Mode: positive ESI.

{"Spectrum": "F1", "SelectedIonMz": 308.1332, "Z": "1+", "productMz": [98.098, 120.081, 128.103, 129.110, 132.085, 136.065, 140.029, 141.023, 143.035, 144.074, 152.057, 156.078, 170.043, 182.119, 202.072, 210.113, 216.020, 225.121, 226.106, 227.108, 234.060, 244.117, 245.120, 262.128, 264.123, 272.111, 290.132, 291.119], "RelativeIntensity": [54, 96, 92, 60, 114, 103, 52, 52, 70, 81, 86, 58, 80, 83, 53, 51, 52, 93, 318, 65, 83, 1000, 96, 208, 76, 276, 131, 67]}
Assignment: The ion is C12H22NO8+. Class: Carboxylic acids and derivatives. Confidence 0.98. Eluted at 0.5 min.
Peak assignments: 98.098 C6H12N+; 120.081 C8H10N+; 143.035 C6H7O4+; 152.057 C4H10NO5+; 182.119 C10H16NO2+; 202.072 C8H12NO5+; 210.113 C11H16NO3+ loss of CH6O5; 244.117 C11H18NO5+ loss of CH2O2 + H2O; 262.128 C11H20NO6+ loss of CH2O2

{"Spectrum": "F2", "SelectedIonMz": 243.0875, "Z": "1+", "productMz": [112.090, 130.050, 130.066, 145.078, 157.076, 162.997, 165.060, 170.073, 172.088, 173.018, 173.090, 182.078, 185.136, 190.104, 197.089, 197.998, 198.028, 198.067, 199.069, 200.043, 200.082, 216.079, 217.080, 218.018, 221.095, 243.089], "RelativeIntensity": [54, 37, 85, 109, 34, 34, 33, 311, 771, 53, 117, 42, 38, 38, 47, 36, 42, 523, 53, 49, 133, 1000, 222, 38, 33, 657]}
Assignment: Neutral formula C12H10N4O2 ([M+H]+); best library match lumichrome, SMILES Cc1cc2nc3[nH]c(=O)[nH]c(=O)c3nc2cc1C. Compound class: Organoheterocyclic compounds > Pteridines and derivatives. Eluted at 3.4 min.
Peak assignments: 130.066 C9H8N+; 145.078 C9H9N2+ loss of C3H2N2O2; 157.076 C10H9N2+ loss of C2H2N2O2; 172.088 C10H10N3+ loss of C2HNO2; 198.067 C11H8N3O+ loss of CH3NO; 200.082 C11H10N3O+ loss of HNCO; 216.079 C11H10N3O2+ loss of HCN; 243.089 precursor

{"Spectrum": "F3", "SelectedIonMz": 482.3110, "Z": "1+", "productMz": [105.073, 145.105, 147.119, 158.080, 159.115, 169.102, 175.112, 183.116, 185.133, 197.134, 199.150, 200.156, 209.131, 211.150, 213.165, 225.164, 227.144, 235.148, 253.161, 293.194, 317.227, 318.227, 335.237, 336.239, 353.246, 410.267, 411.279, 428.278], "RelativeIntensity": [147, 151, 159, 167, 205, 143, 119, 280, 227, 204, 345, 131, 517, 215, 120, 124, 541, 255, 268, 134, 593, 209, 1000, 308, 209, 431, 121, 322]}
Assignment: Ion C26H44NO7+, likely [M+H]+ of C26H43NO7; structure open. Class: Steroids and steroid derivatives. Confidence 0.95. Eluted at 3.8 min.
Peak assignments: 169.102 C13H13+; 175.112 C12H15O+; 185.133 C14H17+; 197.134 C15H17+; 199.150 C15H19+; 211.150 C16H19+; 213.165 C16H21+; 225.164 C17H21+; 227.144 C16H19O+; 235.148 C18H19+; 253.161 C18H21O+; 317.227 C24H29+; 318.227 C16H32NO5+; 335.237 C24H31O+; 353.246 C24H33O2+
Ranked candidates for C26H43NO7 [M+H]+: CC(CCC(=O)NCC(=O)O)C1CCC2C3C(O)CC4C(O)C(O)CCC4(C)C3CC(O)C12C, p=0.06; CC(CCC(=O)NCC(=O)O)C1CCC2C3C(O)C(O)C4CC(O)CCC4(C)C3CC(O)C12C (in silico), p=0.05; CC(CCC(=O)NCC(=O)O)C1CCC2C3C(O)CC4CC(O)CC(O)C4(C)C3CC(O)C12C (in silico), p=0.03; none of these, p=0.86

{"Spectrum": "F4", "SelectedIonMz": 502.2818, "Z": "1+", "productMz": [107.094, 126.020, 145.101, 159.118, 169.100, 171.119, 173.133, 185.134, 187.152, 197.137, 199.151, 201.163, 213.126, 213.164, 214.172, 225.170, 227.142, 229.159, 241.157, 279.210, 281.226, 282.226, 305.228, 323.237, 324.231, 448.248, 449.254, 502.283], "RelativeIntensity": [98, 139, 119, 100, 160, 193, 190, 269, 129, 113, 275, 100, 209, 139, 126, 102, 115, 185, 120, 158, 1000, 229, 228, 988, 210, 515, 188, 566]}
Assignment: C25H43NO7S, [M+H]+: CC(CC(=O)NCCS(=O)(=O)O)C1CCC2C3C(O)CC4CC(O)CCC4(C)C3CC(O)C12C or an isomer (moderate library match). Eluted at 4.0 min.
Peak assignments: 126.020 C5H4NO3+; 145.101 C11H13+; 159.118 C12H15+; 171.119 C13H15+; 173.133 C13H17+; 185.134 C14H17+; 187.152 C11H23S+; 197.137 C12H21S+; 199.151 C12H23S+; 213.164 C16H21+; 227.142 C16H19O+; 229.159 C16H21O+; 282.226 C17H32NS+; 305.228 C23H29+; 323.237 C23H31O+; 502.283 precursor

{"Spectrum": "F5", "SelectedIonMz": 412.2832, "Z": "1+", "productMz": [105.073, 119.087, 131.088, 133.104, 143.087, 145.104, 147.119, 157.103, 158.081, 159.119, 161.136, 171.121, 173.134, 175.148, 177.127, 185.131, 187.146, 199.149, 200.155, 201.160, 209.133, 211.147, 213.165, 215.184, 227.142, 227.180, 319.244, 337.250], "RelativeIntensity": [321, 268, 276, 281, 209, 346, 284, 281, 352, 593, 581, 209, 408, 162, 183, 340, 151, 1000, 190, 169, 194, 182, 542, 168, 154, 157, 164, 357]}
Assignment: The ion is C26H38NO3+. Class: Steroids and steroid derivatives. May be an in-source fragment. Confidence 0.96. Eluted at 4.2 min.
Peak assignments: 119.087 C9H11+; 143.087 C11H11+; 157.103 C12H13+; 158.081 C7H12NO3+; 159.119 C12H15+; 173.134 C13H17+; 175.148 C13H19+; 177.127 C12H17O+; 199.149 C15H19+; 209.133 C16H17+; 213.165 C16H21+; 227.180 C17H23+; 319.244 C24H31+ loss of C2H7NO3

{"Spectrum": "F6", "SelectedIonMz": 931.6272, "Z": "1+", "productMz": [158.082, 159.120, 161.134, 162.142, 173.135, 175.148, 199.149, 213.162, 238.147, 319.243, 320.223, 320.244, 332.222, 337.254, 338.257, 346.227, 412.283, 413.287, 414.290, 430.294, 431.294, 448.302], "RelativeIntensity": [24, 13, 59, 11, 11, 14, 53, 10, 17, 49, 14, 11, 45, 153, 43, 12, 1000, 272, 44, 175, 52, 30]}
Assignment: The ion is C52H87N2O12+. Class: Steroids and steroid derivatives. Confidence 1.00. Eluted at 4.2 min.
Peak assignments: 161.134 C12H17+; 199.149 C15H19+; 332.222 C20H30NO3+; 337.254 C24H33O+
Ranked candidates for C26H43NO6 [2M+H]+: glycocholic acid, CC(CCC(=O)NCC(=O)O)C1CCC2C3C(O)CC4CC(O)CCC4(C)C3CC(O)C12C, p=0.30; none of these, p=0.70

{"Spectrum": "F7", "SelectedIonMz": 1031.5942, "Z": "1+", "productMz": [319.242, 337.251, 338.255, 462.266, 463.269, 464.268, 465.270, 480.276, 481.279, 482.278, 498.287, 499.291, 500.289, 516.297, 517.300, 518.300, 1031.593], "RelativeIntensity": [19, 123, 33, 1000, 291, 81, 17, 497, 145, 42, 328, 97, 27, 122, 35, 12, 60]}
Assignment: The ion is C52H91N2O14S2+. Class: Steroids and steroid derivatives. Confidence 1.00. Eluted at 4.2 min.

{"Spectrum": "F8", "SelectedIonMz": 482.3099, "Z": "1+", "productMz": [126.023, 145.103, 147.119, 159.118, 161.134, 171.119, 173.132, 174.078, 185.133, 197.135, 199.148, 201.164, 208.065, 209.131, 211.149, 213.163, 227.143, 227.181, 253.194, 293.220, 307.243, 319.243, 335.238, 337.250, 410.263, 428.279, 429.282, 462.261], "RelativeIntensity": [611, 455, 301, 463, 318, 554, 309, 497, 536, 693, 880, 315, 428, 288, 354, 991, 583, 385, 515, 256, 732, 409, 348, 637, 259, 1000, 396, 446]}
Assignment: Ion C26H44NO7+, likely [M+H]+ of C26H43NO7; structure open. Class: Steroids and steroid derivatives. Confidence 0.93. Eluted at 4.3 min.
Peak assignments: 145.103 C11H13+; 147.119 C11H15+; 159.118 C12H15+; 161.134 C12H17+; 171.119 C13H15+; 174.078 C7H12NO4+; 185.133 C14H17+; 197.135 C15H17+; 199.148 C15H19+; 201.164 C15H21+; 211.149 C16H19+; 213.163 C16H21+; 227.143 C16H19O+; 227.181 C17H23+; 307.243 C23H31+; 319.243 C24H31+; 335.238 C24H31O+
Ranked candidates for C26H43NO7 [M+H]+: CC(CC(O)C(=O)NCC(=O)O)C1CCC2C3C(O)CC4CC(O)CCC4(C)C3CC(O)C12C (in silico), p=0.13; none of these, p=0.87

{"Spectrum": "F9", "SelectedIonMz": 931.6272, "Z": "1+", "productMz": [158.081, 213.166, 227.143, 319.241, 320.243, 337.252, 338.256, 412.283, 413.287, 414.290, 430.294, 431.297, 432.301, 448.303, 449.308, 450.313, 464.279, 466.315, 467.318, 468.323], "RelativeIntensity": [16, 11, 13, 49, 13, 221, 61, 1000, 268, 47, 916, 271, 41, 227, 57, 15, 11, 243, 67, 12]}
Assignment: The ion is C52H87N2O12+. Class: Steroids and steroid derivatives. Confidence 1.00. Eluted at 4.6 min.
Peak assignments: 448.303 C33H38N+
Ranked candidates for C26H43NO6 [2M+H]+: glycocholic acid, CC(CCC(=O)NCC(=O)O)C1CCC2C3C(O)CC4CC(O)CCC4(C)C3CC(O)C12C, p=0.30; none of these, p=0.70

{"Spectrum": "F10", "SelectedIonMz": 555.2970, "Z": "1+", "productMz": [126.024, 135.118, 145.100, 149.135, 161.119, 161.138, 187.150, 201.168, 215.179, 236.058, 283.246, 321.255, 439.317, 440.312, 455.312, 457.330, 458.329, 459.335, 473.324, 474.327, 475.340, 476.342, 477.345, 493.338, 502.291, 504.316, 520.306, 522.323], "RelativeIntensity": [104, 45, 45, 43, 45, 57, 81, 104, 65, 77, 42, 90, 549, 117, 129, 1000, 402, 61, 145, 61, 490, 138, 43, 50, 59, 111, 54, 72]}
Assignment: Ion C27H48NaO8S+, likely [M+Na]+ of C27H48O8S; structure open. Class: Steroids and steroid derivatives. Confidence 0.91. Eluted at 5.0 min.
Peak assignments: 135.118 C10H15+; 149.135 C11H17+; 161.119 C8H17O3+; 161.138 C9H21S+; 187.150 C14H19+; 201.168 C12H25S+; 283.246 C18H35S+; 457.330 C27H46NaO4+ loss of H2O4S; 473.324 C27H46NaO5+ loss of H2O3S; 475.340 C27H48NaO5+ loss of SO3
Ranked candidates for C27H48O8S [M+Na]+: CC(CO)C(CCC(C)C1CCC2C3C(O)CC4CC(O)CCC4(C)C3CC(O)C12C)OS(=O)(=O)O (in silico), p=0.07; CC(CCCC(CO)CO)C1CCC2C3C(O)CC4CC(OS(=O)(=O)O)CCC4(C)C3CC(O)C12C, p=0.03; none of these, p=0.90

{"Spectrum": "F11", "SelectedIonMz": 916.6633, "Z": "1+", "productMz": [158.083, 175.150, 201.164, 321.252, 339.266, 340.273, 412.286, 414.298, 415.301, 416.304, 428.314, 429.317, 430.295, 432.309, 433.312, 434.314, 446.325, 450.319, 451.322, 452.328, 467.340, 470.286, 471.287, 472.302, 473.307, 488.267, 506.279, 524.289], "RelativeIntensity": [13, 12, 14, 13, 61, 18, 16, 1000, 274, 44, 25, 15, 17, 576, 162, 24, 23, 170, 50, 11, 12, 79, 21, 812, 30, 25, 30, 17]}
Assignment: The ion is C52H90N3O10+. Another ion of the same compound would help confirm this. Confidence 0.92. Eluted at 5.1 min.
Peak assignments: 339.266 C19H35N2O3+; 414.298 C21H40N3O5+; 432.309 C21H42N3O6+

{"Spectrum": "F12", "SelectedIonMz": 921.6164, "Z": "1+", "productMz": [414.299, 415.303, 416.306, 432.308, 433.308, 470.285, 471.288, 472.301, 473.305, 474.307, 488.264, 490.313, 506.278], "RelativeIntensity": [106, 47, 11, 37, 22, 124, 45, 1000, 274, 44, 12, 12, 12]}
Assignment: The ion is C52H86N2NaO10+. Class: Steroids and steroid derivatives. Confidence 0.99. Eluted at 5.1 min.

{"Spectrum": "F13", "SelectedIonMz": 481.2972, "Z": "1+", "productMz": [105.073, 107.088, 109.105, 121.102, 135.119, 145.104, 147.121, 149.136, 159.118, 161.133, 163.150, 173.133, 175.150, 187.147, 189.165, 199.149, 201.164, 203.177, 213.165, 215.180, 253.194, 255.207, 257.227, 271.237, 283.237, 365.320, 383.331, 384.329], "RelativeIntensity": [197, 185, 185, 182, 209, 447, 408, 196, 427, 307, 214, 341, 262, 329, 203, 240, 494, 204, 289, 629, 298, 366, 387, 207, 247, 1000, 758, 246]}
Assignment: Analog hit: CARP toxin | CC(CCCC(CO)COS(=O)(=O)O)C1CCC2C3C(O)CC4CC(O)CCC4(C)C3CC(O)C12C | [M+H-H2O]+ | delta -34.0055 | -H2O2. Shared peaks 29, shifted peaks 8. Ion formula C27H45O5S+. The link is tentative. Eluted at 5.3 min.
Peak assignments: 105.073 C5H13S+; 121.102 C9H13+; 147.121 C8H19S+; 159.118 C12H15+; 161.133 C12H17+; 163.150 C12H19+; 173.133 C13H17+; 175.150 C13H19+; 187.147 C14H19+; 189.165 C14H21+; 199.149 C15H19+; 201.164 C15H21+; 213.165 C16H21+; 215.180 C16H23+; 253.194 C19H25+; 257.227 C19H29+; 383.331 C27H43O+ loss of H2O4S

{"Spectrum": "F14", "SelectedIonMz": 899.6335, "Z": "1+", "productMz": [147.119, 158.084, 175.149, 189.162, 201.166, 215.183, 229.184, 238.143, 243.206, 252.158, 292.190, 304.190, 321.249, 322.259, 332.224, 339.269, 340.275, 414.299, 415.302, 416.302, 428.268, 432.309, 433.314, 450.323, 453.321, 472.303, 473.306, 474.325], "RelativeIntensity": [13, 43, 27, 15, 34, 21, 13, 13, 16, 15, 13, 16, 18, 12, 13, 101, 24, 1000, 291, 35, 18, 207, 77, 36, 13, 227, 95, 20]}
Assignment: The ion is C52H87N2O10+. Class: Steroids and steroid derivatives. Confidence 1.00. Eluted at 5.4 min.
Peak assignments: 339.269 C24H35O+; 472.303 C35H38N+
Ranked candidates for C26H43NO5 [2M+H]+: Glycoursodeoxycholic acid, CC(CCC(=O)NCC(=O)O)C1CCC2C3C(O)CC4CC(O)CCC4(C)C3CCC12C, p=0.30; glycodeoxycholic acid, CC(CCC(=O)NCC(=O)O)C1CCC2C3CCC4CC(O)CCC4(C)C3CC(O)C12C, p=0.06; Glycohyodeoxycholic acid, CC(CCC(=O)NCC(=O)O)C1CCC2C3CC(O)C4CC(O)CCC4(C)C3CCC12C, p=0.05; none of these, p=0.59

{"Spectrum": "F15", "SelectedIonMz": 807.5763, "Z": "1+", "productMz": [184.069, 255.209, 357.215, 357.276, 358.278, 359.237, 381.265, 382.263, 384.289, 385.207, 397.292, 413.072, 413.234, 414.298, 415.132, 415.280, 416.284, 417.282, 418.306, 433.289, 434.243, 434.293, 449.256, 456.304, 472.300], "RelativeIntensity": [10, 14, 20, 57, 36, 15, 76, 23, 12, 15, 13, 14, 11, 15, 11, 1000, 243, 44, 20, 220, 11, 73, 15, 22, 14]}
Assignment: Tentative composition C48H80NaO8+. Confidence 0.81. Eluted at 5.6 min.
Peak assignments: 357.276 C22H38NaO2+; 415.280 C24H40NaO4+

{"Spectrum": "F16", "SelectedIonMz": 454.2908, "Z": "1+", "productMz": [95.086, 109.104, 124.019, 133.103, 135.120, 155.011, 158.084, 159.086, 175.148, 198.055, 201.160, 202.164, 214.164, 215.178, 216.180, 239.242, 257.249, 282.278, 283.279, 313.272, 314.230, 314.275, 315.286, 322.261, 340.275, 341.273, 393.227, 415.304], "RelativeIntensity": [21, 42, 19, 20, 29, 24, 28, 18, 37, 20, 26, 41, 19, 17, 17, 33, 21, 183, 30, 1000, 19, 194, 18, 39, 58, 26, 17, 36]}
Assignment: LPE 16:0, C21H44NO7P, [M+H]+; lysophosphatidylethanolamine by its class-specific fragments. Branching and the place of the chain on the backbone are not determined. Eluted at 5.9 min.
Peak assignments: 313.272 C19H37O3+

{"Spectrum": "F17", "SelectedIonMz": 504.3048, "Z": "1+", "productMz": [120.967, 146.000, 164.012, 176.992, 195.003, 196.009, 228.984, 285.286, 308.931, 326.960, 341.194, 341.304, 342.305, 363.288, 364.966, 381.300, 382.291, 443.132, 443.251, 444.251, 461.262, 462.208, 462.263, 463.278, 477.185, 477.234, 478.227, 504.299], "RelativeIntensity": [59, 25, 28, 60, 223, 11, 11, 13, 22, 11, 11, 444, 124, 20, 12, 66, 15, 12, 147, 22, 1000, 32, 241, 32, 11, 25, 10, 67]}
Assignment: [M+Na]+ of LPE 18:0, C23H48NO7P; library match, given at the level the spectrum supports. The spectrum gives chain length, not branching or attachment site. Belongs to lysophosphatidylethanolamine. Eluted at 6.4 min.
Peak assignments: 176.992 C3H7NaO5P+; 195.003 C3H9NaO6P+; 341.304 C21H41O3+; 363.288 C21H40NaO3+; 381.300 C21H42NaO4+; 461.262 C21H43NaO7P+ loss of C2H5N

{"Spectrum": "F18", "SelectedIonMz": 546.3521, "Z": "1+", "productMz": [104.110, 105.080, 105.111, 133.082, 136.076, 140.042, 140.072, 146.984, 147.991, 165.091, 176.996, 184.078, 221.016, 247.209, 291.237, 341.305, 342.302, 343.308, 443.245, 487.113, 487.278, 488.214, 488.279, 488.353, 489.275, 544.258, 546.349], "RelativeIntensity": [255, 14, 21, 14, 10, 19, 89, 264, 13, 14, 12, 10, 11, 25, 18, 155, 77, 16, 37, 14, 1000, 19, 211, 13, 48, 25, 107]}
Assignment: Tentative: LPC 18:0 (C26H54NO7P, [M+Na]+). Branching and the place of the chain on the backbone are not determined. (lysophosphatidylcholine). Eluted at 6.4 min.
Peak assignments: 146.984 C4H4O4P+; 184.078 C12H10NO+; 341.305 C21H41O3+; 487.278 C23H45NaO7P+ loss of C3H9N

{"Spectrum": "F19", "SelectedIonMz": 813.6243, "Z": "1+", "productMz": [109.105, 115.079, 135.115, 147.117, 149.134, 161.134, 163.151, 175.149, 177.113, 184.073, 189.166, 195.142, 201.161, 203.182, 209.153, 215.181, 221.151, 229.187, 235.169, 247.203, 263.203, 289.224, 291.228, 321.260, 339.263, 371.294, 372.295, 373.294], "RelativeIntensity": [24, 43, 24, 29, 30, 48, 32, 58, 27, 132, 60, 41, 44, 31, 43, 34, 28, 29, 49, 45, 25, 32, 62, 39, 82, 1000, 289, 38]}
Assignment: The ion is C50H85O8+. Class: Steroids and steroid derivatives. Confidence 1.00. Eluted at 6.4 min.
Peak assignments: 161.134 C12H17+; 175.149 C13H19+; 189.166 C14H21+; 209.153 C13H21O2+; 235.169 C15H23O2+; 371.294 C25H39O2+
Ranked candidates for C25H42O4 [2M+H]+: COC(=O)CCC(C)C1CCC2C3CC(O)C4CC(O)CCC4(C)C3CCC12C, p=0.21; COC(=O)CCC(C)C1CCC2C3C(O)CC4CC(O)CCC4(C)C3CCC12C, p=0.14; Methyl Deoxycholate, COC(=O)CCC(C)C1CCC2C3CCC4CC(O)CCC4(C)C3CC(O)C12C, p=0.04; COC(=O)CCC(C)C1CCC2C3CCC4CC(O)CCC4(C)C3C(O)CC12C, p=0.04; COC(=O)CCC(C)C1CCC2C3CCC4(O)CC(O)CCC4(C)C3CCC12C, p=0.03; none of these, p=0.54

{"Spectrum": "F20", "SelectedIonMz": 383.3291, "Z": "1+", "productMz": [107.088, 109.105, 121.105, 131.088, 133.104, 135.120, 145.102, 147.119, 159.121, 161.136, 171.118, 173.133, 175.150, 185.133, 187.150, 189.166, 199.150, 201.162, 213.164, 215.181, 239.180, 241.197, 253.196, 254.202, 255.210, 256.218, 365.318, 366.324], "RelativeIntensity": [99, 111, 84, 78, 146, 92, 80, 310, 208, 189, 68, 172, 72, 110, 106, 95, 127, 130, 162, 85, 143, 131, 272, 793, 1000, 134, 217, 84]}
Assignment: The ion is C27H43O+. Class: Steroids and steroid derivatives. Confidence 1.00. Eluted at 6.4 min.
Peak assignments: 145.102 C11H13+; 147.119 C11H15+; 171.118 C13H15+; 173.133 C13H17+; 175.150 C13H19+; 185.133 C14H17+; 187.150 C14H19+; 189.166 C14H21+; 199.150 C15H19+; 213.164 C16H21+; 215.181 C16H23+; 239.180 C18H23+; 241.197 C18H25+; 253.196 C19H25+; 255.210 C19H27+

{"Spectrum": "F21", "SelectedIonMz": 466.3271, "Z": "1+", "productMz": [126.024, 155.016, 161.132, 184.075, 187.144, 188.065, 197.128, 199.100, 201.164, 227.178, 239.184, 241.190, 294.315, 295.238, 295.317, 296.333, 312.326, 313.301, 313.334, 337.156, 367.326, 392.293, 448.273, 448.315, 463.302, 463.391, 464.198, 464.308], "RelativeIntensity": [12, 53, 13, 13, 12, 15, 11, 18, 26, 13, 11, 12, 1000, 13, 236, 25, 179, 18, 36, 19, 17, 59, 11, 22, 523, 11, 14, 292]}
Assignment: Lipid LPE O-18:1 (C23H48NO6P, [M+H]+); chains and positions are not fixed. Confidence 0.90. Eluted at 6.6 min.
Peak assignments: 294.315 C20H40N+; 312.326 C20H42NO+; 392.293 C20H43NO4P+ loss of C3H6O2

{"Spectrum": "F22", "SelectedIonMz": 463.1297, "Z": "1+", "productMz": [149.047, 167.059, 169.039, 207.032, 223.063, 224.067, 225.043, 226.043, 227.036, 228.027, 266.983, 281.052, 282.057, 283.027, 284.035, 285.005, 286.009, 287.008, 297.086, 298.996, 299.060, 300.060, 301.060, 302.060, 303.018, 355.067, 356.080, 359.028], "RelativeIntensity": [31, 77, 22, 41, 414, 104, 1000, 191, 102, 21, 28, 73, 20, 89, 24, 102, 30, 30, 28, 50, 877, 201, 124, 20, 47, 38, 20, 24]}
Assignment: The ion is C23H22F3N2O3S+. Confidence 0.92. Eluted at 7.1 min.
Peak assignments: 207.032 C5H10F3O3S+

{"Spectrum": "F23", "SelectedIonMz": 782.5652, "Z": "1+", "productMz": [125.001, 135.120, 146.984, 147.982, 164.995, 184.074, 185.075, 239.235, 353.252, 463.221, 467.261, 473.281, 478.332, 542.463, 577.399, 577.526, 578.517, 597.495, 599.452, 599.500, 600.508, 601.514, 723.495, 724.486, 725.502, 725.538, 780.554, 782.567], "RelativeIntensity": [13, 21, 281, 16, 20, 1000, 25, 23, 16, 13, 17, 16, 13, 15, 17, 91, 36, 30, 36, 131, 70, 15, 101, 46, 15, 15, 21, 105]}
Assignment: The ion is C42H82NNaO8P+. Class: Glycerophospholipids. Confidence 0.97. Eluted at 7.3 min.
Peak assignments: 146.984 C4H4O4P+; 723.495 C39H73NaO8P+ loss of C3H9N; 724.486 C38H72NNaO8P+ loss of C4H10; 782.567 precursor

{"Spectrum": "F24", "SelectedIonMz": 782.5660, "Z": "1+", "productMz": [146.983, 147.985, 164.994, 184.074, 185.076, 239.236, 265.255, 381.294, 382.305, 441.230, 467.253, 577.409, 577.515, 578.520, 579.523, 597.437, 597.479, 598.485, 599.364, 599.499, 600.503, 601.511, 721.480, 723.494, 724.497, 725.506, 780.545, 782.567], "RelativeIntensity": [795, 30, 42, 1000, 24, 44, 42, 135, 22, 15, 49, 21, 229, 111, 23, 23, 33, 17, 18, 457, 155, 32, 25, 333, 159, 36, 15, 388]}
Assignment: The ion is C42H82NNaO8P+. Class: Glycerophospholipids. Confidence 0.97. Eluted at 8.0 min.
Peak assignments: 146.983 C2H5NaO4P+; 239.236 C16H31O+; 265.255 C18H33O+; 467.253 C23H41NaO6P+; 723.494 C39H73NaO8P+ loss of C3H9N; 782.567 precursor

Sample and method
Source given for the study: animalia
Acquired on: maXis
Preparation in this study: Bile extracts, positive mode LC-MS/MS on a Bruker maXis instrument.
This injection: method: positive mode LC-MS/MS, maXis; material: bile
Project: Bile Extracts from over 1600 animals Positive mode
